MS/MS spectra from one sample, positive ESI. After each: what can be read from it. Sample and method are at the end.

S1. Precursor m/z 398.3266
strong (>30%): 296.2950 [C19H38NO+] 85.0286 [C4H5O2+]
medium (5-30%): 398.3267 [C23H44NO4+ precursor] 297.2984 71.0859 [C5H11+] 57.0704 [C4H9+] 101.0599 [C5H9O2+] 91.8891 111.0443 [C6H7O2+] 147.0654 [C6H11O4+] 145.0611 85.1014 [C6H13+] 60.0813 [C3H10N+]
weak (<5%): 129.0550 [C6H9O3+]
Result: Lipid: CAR 16:1 (C23H43NO4, [M+H]+). tR 5.2 min.

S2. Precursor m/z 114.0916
strong (>30%): 114.0916 [C6H12NO+ precursor] 72.0811 [C4H10N+ (loss of C2H2O)]
medium (5-30%): 70.0655 [C4H8N+ (loss of C2H4O)] 96.0809 [C6H10N+ (loss of H2O)] 73.0764 71.0295 55.0548 [C4H7+ (loss of C2H5NO)] 83.0607 98.0965
weak (<5%): 79.0545 [C6H7+ (loss of H2O + NH3)] 58.0657 [C3H8N+ (loss of C3H4O)] 68.0499 [C4H6N+ (loss of C2H6O)] 69.0702 [C5H9+ (loss of CH3NO)] 97.0761
Result: The ion is C6H12NO+. tR 6.4 min.

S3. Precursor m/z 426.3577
strong (>30%): 85.0286 [C4H5O2+] 355.2634 426.3579 [C25H48NO4+ precursor]
medium (5-30%): 343.2217 356.2672 373.2735 60.0813 [C3H10N+] 359.1966 213.1643 [C16H21+] 69.0701 [C5H9+]
weak (<5%): 86.0318 81.0700 [C6H9+] 135.1172 [C10H15+] 147.1174 [C11H15+]
Result: acylcarnitine; CAR 18:1; C25H47NO4; [M+H]+. tR 5.6 min.

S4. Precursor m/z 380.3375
strong (>30%): 100.0758 89.0598
medium (5-30%): 195.1233 [C8H19O5+] 133.0864 57.0704 [C4H9+] 118.0865 90.9767 184.8894 101.0792 264.9445 151.0965 [C6H15O4+]
weak (<5%): 101.0599 [C5H9O2+] 85.1014 [C6H13+] 363.3100 [C20H43O5+ (loss of NH3)]
Result: The ion is C20H46NO5+. Likely class: Organooxygen compounds. tR 6.1 min.

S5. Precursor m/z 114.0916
strong (>30%): 114.0916 [C6H12NO+ precursor] 72.0811 [C4H10N+ (loss of C2H2O)] 70.0655 [C4H8N+ (loss of C2H4O)] 96.0809 [C6H10N+ (loss of H2O)]
medium (5-30%): 71.0294 98.0965 55.0548 [C4H7+ (loss of C2H5NO)] 58.0656 [C3H8N+ (loss of C3H4O)] 86.0840 68.0498 [C4H6N+ (loss of C2H6O)] 69.0703 [C5H9+ (loss of CH3NO)] 72.0283 79.0545 [C6H7+ (loss of H2O + NH3)]
weak (<5%): 56.0500 [C3H6N+ (loss of C3H6O)]
Result: The ion is C6H12NO+. tR 5.7 min.

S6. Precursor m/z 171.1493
strong (>30%): 100.1122 [C6H14N+ (loss of C3H5NO)] 171.1495 [C9H19N2O+ precursor] 142.1468 89.0711 [C3H9N2O+ (loss of C6H10)]
medium (5-30%): 72.0447 [C3H6NO+ (loss of C6H13N)] 109.1015 [C8H13+ (loss of CH6N2O)] 88.9527 128.1436 [C8H18N+ (loss of HNCO)] 83.0857 [C6H11+ (loss of C3H8N2O)] 72.0811 [C4H10N+ (loss of C5H9NO)] 86.0966 [C5H12N+ (loss of C4H7NO)] 111.0807 [C7H11O+ (loss of C2H8N2)] 95.0856 [C7H11+ (loss of C2H8N2O)] 113.1075 [C6H13N2+ (loss of C3H6O)]
Result: Likely formula C9H18N2O ([M+H]+, ion C9H19N2O+). tR 5.6 min.
Possible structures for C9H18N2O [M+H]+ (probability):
3-amino-N-cyclohexylpropanamide, NCCC(=O)NC1CCCCC1: 0.04
1-Cyclohexyl-3-ethylurea, CCNC(=O)NC1CCCCC1: 0.04
2-amino-N-cyclohexylpropanamide, CC(N)C(=O)NC1CCCCC1: 0.03
something else: 0.89

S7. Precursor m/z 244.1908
strong (>30%): 226.1803 [C13H24NO2+ (loss of H2O)]
medium (5-30%): 180.1751 [C12H22N+ (loss of CH2O2 + H2O)] 81.0701 [C6H9+] 163.1484 [C12H19+ (loss of CH7NO3)] 169.0862 107.9669 121.1015 [C9H13+] 227.1837 95.0857 [C7H11+] 181.1592 [C12H21O+ (loss of CH5NO2)] 97.1014 [C7H13+] 69.0702 [C5H9+] 208.1700 [C13H22NO+ (loss of 2 H2O)] 109.0650 [C7H9O+]
Result: Likely formula C13H25NO3 ([M+H]+, ion C13H26NO3+). Likely class: Fatty Acyls. tR 5.6 min.
Possible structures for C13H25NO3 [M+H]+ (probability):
13-amino-13-oxotridecanoic acid, NC(=O)CCCCCCCCCCCC(=O)O (in silico): 0.21
something else: 0.79

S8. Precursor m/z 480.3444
strong (>30%): 104.1071 [C5H14NO+] 86.0965 [C5H12N+] 480.3451 [C24H51NO6P+ precursor]
medium (5-30%): 184.0736 [C5H15NO4P+] 125.0002 [C2H6O4P+] 181.0262 [C5H10O5P+] 240.0997 [C8H19NO5P+] 308.2951 [C20H38NO+] 60.0812 [C3H10N+] 344.2255 343.2233 105.1108 455.4055 236.0242
Result: Likely formula C24H50NO6P ([M+H]+, ion C24H51NO6P+). Likely class: Glycerophospholipids. tR 5.6 min.

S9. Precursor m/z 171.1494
strong (>30%): 100.1122 [C6H14N+ (loss of C3H5NO)] 171.1494 [C9H19N2O+ precursor] 89.0710 [C3H9N2O+ (loss of C6H10)] 72.0448 [C3H6NO+ (loss of C6H13N)]
medium (5-30%): 142.1467 88.9527 111.0807 [C7H11O+ (loss of C2H8N2)] 72.0811 [C4H10N+ (loss of C5H9NO)] 83.0857 [C6H11+ (loss of C3H8N2O)] 128.1437 [C8H18N+ (loss of HNCO)] 95.0856 [C7H11+ (loss of C2H8N2O)] 107.0857 [C8H11+ (loss of CH8N2O)] 74.0603 [C3H8NO+ (loss of C6H11N)] 126.1110
Result: Likely formula C9H18N2O ([M+H]+, ion C9H19N2O+). tR 5.9 min.
Possible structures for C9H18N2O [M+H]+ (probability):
3-amino-N-cyclohexylpropanamide, NCCC(=O)NC1CCCCC1: 0.04
1-Cyclohexyl-3-ethylurea, CCNC(=O)NC1CCCCC1: 0.04
2-amino-N-cyclohexylpropanamide, CC(N)C(=O)NC1CCCCC1: 0.03
something else: 0.89

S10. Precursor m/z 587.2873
strong (>30%): 299.1394 [C17H19N2O3+] 180.1023 [C10H14NO2+] 301.1550 [C17H21N2O3+]
medium (5-30%): 300.1427 303.1709 [C17H23N2O3+] 181.1056
weak (<5%): 122.0603 [C7H8NO+] 297.1244 [C17H17N2O3+] 271.1441 [C16H19N2O2+] 302.1577 514.2391 277.0782 98.9163 101.0360
Result: The ion is C33H39N4O6+. Likely class: Tetrapyrroles and derivatives. tR 5.7 min.

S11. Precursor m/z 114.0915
strong (>30%): 114.0916 [C6H12NO+ precursor] 72.0811 [C4H10N+ (loss of C2H2O)] 70.0655 [C4H8N+ (loss of C2H4O)] 96.0809 [C6H10N+ (loss of H2O)]
medium (5-30%): 71.0294 58.0656 [C3H8N+ (loss of C3H4O)] 68.0499 [C4H6N+ (loss of C2H6O)] 98.0966 55.0548 [C4H7+ (loss of C2H5NO)] 74.0967
weak (<5%): 69.0702 [C5H9+ (loss of CH3NO)] 79.0544 [C6H7+ (loss of H2O + NH3)] 97.0649 [C6H9O+ (loss of NH3)] 86.0839
Result: The ion is C6H12NO+. tR 6.2 min.

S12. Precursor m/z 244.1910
strong (>30%): 226.1803 [C13H24NO2+ (loss of H2O)]
medium (5-30%): 163.1483 [C12H19+ (loss of CH7NO3)] 95.0855 [C7H11+] 180.1751 [C12H22N+ (loss of CH2O2 + H2O)] 107.9667 227.1839 208.1699 [C13H22NO+ (loss of 2 H2O)] 81.0701 [C6H9+] 83.0858 [C6H11+] 198.1859 [C12H24NO+ (loss of CH2O2)] 107.0857 [C8H11+] 121.1013 [C9H13+] 169.0859 67.0546 [C5H7+]
Result: Likely formula C13H25NO3 ([M+H]+, ion C13H26NO3+). Likely class: Fatty Acyls. tR 5.4 min.
Possible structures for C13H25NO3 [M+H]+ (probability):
13-amino-13-oxotridecanoic acid, NC(=O)CCCCCCCCCCCC(=O)O (in silico): 0.21
something else: 0.79

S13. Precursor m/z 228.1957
strong (>30%): 95.0856 [C7H11+] 100.1121 [C6H14N+] 175.1484 [C13H19+ (loss of 2 H2O + NH3)] 109.1014 [C8H13+] 81.0701 [C6H9+] 83.0857 [C6H11+] 67.0546 [C5H7+] 97.1013 [C7H13+] 55.0547 [C4H7+]
medium (5-30%): 193.1593 [C13H21O+ (loss of H2O + NH3)] 119.0857 [C9H11+] 147.1172 [C11H15+ (loss of C2H11NO2)] 163.9653 228.1958 [C13H26NO2+ precursor]
Result: The ion is C13H26NO2+. tR 5.9 min.

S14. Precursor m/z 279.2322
strong (>30%): 95.0856 [C7H11+] 81.0701 [C6H9+] 67.0547 [C5H7+] 80.9481 109.1015 [C8H13+] 279.2314 [C18H31O2+ precursor]
medium (5-30%): 149.0236 123.1173 [C9H15+] 82.9451 225.1020 239.1179 119.0856 [C9H11+] 107.0857 [C8H11+] 121.1013 [C9H13+]
Result: The ion is C18H31O2+. Likely class: Fatty Acyls. tR 5.5 min.

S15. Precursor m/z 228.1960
strong (>30%): 95.0857 [C7H11+] 175.1485 [C13H19+ (loss of 2 H2O + NH3)] 100.1122 [C6H14N+] 109.1015 [C8H13+] 163.9652 83.0857 [C6H11+] 81.0701 [C6H9+] 90.9767 67.0546 [C5H7+] 97.1014 [C7H13+]
medium (5-30%): 193.1594 [C13H21O+ (loss of H2O + NH3)] 119.9755 133.1015 [C10H13+ (loss of C3H13NO2)] 119.0858 [C9H11+]
Result: The ion is C13H26NO2+. tR 6.4 min.

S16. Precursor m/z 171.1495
strong (>30%): 100.1122 [C6H14N+ (loss of C3H5NO)] 171.1493 [C9H19N2O+ precursor] 89.0710 [C3H9N2O+ (loss of C6H10)]
medium (5-30%): 72.0448 [C3H6NO+ (loss of C6H13N)] 111.0807 [C7H11O+ (loss of C2H8N2)] 88.9528 83.0857 [C6H11+ (loss of C3H8N2O)] 109.1015 [C8H13+ (loss of CH6N2O)] 128.1439 [C8H18N+ (loss of HNCO)] 125.0966 [C8H13O+ (loss of CH6N2)] 95.0857 [C7H11+ (loss of C2H8N2O)] 60.0449 [C2H6NO+] 142.1467 67.0546 [C5H7+]
Result: Likely formula C9H18N2O ([M+H]+, ion C9H19N2O+). tR 6.1 min.
Possible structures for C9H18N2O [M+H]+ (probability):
3-amino-N-cyclohexylpropanamide, NCCC(=O)NC1CCCCC1: 0.04
1-Cyclohexyl-3-ethylurea, CCNC(=O)NC1CCCCC1: 0.04
2-amino-N-cyclohexylpropanamide, CC(N)C(=O)NC1CCCCC1: 0.03
something else: 0.89

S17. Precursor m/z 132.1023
strong (>30%): 86.0966 [C5H12N+ (loss of CH2O2)] 88.0043
medium (5-30%): 89.0020 97.0097 115.9643 72.0811 [C4H10N+ (loss of C2H4O2)] 98.0074 87.0999 117.9595
weak (<5%): 132.1023 [C6H14NO2+ precursor] 90.0007 88.0758 69.0703 116.9723
Result: Likely formula C6H13NO2 ([M+H]+, ion C6H14NO2+). Likely class: Carboxylic acids and derivatives. tR 6.2 min.
Possible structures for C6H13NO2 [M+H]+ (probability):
Leucine, CC(C)CC(N)C(=O)O: 0.13
Isoleucine, CCC(C)C(N)C(=O)O: 0.06
Norleucine, CCCCC(N)C(=O)O: 0.04
something else: 0.77

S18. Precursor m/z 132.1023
strong (>30%): 86.0966 [C5H12N+ (loss of CH2O2)]
medium (5-30%): 88.0044 97.0097 115.9643 89.0021 72.0811 [C4H10N+ (loss of C2H4O2)] 98.0074 87.1000
weak (<5%): 88.0757 [C4H10NO+ (loss of C2H4O)] 117.9597 69.0703 132.1024 [C6H14NO2+ precursor] 88.0217 115.1232
Result: Likely formula C6H13NO2 ([M+H]+, ion C6H14NO2+). Likely class: Carboxylic acids and derivatives. tR 6.0 min.
Possible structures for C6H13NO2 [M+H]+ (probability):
Leucine, CC(C)CC(N)C(=O)O: 0.13
Isoleucine, CCC(C)C(N)C(=O)O: 0.06
Norleucine, CCCCC(N)C(=O)O: 0.04
something else: 0.77

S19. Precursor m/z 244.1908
strong (>30%): 226.1804 [C13H24NO2+ (loss of H2O)] 180.1750 [C12H22N+ (loss of CH2O2 + H2O)]
medium (5-30%): 163.1483 [C12H19+ (loss of CH7NO3)] 208.1701 [C13H22NO+ (loss of 2 H2O)] 95.0857 [C7H11+] 227.1838 81.0702 [C6H9+] 83.0857 [C6H11+] 181.1591 [C12H21O+ (loss of CH5NO2)] 121.1015 [C9H13+] 107.0857 [C8H11+] 169.0860 93.0701 [C7H9+]
weak (<5%): 97.1014 [C7H13+]
Result: Likely formula C13H25NO3 ([M+H]+, ion C13H26NO3+). Likely class: Fatty Acyls. tR 5.9 min.
Possible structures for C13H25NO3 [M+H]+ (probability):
13-amino-13-oxotridecanoic acid, NC(=O)CCCCCCCCCCCC(=O)O (in silico): 0.21
something else: 0.79

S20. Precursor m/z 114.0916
strong (>30%): 114.0917 [C6H12NO+ precursor] 72.0811 [C4H10N+ (loss of C2H2O)] 70.0655 [C4H8N+ (loss of C2H4O)] 96.0809 [C6H10N+ (loss of H2O)] 71.0294
medium (5-30%): 98.0966 55.0548 [C4H7+ (loss of C2H5NO)] 58.0656 [C3H8N+ (loss of C3H4O)] 79.0544 [C6H7+ (loss of H2O + NH3)] 80.0346 86.0840 68.0499 [C4H6N+ (loss of C2H6O)]
weak (<5%): 97.0649 [C6H9O+ (loss of NH3)] 69.0702 [C5H9+ (loss of CH3NO)]
Result: The ion is C6H12NO+. tR 5.5 min.

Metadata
Organism or sample type: Homo sapiens
MS platform: Q Exactive
Study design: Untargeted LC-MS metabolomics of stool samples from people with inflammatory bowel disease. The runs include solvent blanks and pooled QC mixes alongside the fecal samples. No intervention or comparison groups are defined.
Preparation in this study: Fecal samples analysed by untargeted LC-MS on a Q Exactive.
Clinical group: inflammatory bowel disease
Material: feces
Project: IBD Stool Samples Metabolomics
Tags: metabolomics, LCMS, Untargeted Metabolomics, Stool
